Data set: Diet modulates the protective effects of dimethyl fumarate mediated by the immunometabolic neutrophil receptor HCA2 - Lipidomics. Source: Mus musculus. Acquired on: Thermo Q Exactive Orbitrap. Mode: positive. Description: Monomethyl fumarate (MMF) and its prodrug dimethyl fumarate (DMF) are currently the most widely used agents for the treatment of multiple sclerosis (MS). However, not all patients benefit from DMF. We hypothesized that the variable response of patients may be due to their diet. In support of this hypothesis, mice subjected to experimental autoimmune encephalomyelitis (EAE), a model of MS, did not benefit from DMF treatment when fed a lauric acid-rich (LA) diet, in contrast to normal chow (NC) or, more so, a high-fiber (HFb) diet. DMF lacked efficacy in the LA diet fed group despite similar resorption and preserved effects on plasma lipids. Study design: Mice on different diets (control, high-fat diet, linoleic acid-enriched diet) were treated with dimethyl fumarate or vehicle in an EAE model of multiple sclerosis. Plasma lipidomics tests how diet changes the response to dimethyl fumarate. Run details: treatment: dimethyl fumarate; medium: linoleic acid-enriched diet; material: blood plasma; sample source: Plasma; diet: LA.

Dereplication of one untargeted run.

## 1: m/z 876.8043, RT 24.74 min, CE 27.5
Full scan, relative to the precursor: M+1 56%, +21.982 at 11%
strong (>30%): 91.951 577.518 [C37H69O4+] 603.533 [C39H71O4+] 520.186 265.254 [C18H33O+]
medium (5-30%): 83.086 [C6H11+] 275.860 492.086 498.651 96.092
Call: Lipid: TG 52:2 (C55H102O6, [M+NH4]+).

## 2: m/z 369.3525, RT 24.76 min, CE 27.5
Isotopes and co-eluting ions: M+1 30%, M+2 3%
strong (>30%): 369.352 [C27H45+ precursor] 147.118 [C11H15+] 161.133 [C12H17+]
medium (5-30%): 95.086 [C7H11+] 135.117 [C10H15+] 109.101 [C8H13+] 149.133 [C11H17+] 81.070 [C6H9+] 215.181 [C16H23+] 123.117 [C9H15+]
Call: The ion is C27H45+. (p = 1.00)

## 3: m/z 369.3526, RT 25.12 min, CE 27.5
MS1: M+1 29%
strong (>30%): 369.353 [C27H45+ precursor]
medium (5-30%): 147.117 [C11H15+] 135.118 [C10H15+] 161.133 [C12H17+] 95.086 [C7H11+] 149.133 [C11H17+] 109.102 [C8H13+] 203.180 [C15H23+] 81.070 [C6H9+] 259.242 [C19H31+]
Call: The ion is C27H45+. Likely class: Steroids and steroid derivatives. (p = 1.00)

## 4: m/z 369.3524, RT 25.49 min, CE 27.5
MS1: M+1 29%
strong (>30%): 369.353 [C27H45+ precursor] 147.117 [C11H15+]
medium (5-30%): 135.117 [C10H15+] 161.133 [C12H17+] 95.086 [C7H11+] 109.102 [C8H13+] 175.149 [C13H19+] 243.212 [C18H27+] 121.102 [C9H13+] 83.086 [C6H11+]
Call: The ion is C27H45+. (p = 1.00)

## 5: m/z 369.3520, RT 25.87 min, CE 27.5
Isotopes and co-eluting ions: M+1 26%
strong (>30%): 369.353 [C27H45+ precursor]
medium (5-30%): 161.133 [C12H17+] 135.118 [C10H15+] 147.117 [C11H15+] 109.101 [C8H13+] 95.086 [C7H11+] 81.070 [C6H9+] 175.149 [C13H19+] 243.212 [C18H27+] 215.181 [C16H23+]
Call: The ion is C27H45+. (p = 1.00)

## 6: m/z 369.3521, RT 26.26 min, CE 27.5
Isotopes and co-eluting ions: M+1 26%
strong (>30%): 369.352 [C27H45+ precursor]
medium (5-30%): 147.117 [C11H15+] 81.070 [C6H9+] 161.133 [C12H17+] 95.086 [C7H11+] 109.102 [C8H13+] 135.118 [C10H15+] 91.948 91.954 243.213 [C18H27+]
Call: The ion is C27H45+. Likely class: Steroids and steroid derivatives. (p = 1.00)

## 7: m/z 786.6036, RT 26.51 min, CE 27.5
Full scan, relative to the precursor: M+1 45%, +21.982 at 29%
strong (>30%): 184.074 [C5H15NO4P+] 91.950
medium (5-30%): 102.904 513.751 164.208 433.287 193.937
Call: Fragments are those of a phosphatidylcholine. Mass fits PC 36:2, C44H84NO8P, as [M+H]+.

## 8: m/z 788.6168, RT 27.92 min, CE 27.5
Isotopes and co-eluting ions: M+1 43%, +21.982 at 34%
strong (>30%): 184.073 [C5H15NO4P+] 91.948 91.954
medium (5-30%): 302.915 114.897
Call: [M+H]+ of PC 36:1, C44H86NO8P (rule-based lipid annotation).

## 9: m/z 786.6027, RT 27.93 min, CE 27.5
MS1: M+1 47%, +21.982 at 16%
strong (>30%): 184.074 [C5H15NO4P+] 91.951
medium (5-30%): 256.981 206.867 83.960 156.804 97.902
Call: Level 3: PC 36:2 | C44H84NO8P | [M+H]+.

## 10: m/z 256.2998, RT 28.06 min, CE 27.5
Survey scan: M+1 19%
strong (>30%): 256.301 [C17H38N+ precursor]
weak (<5%): 60.081 [C3H10N+] 71.937 58.065 [C3H8N+] 70.931
Call: The ion is C17H38N+. (p = 1.00)

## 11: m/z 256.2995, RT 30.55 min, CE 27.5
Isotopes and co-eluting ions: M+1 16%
strong (>30%): 256.301 [C17H38N+ precursor]
weak (<5%): 60.081 [C3H10N+] 57.071 [C4H9+] 190.941 184.885
Call: The ion is C17H38N+. (p = 1.00)

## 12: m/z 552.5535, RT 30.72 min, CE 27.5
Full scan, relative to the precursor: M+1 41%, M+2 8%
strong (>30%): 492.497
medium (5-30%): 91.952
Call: Not annotated.

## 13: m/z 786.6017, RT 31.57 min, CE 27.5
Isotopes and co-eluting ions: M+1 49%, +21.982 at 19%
strong (>30%): 91.954 184.075 181.233 202.151 300.084 [C9H19NO8P+]
Call: phosphatidylcholine; PC 36:2; C44H84NO8P; [M+H]+.

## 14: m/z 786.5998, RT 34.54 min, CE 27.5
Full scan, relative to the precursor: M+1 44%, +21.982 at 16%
strong (>30%): 184.074 [C5H15NO4P+] 91.949
medium (5-30%): 96.957 604.769 392.351 [C25H46NO2+]
Call: Fragments are those of a phosphatidylcholine. Mass fits PC 36:2, C44H84NO8P, as [M+H]+.

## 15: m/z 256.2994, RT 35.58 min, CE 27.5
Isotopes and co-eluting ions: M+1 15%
strong (>30%): 256.301 [C17H38N+ precursor]
weak (<5%): 60.081 [C3H10N+] 91.953 59.990
Call: The ion is C17H38N+. (p = 1.00)
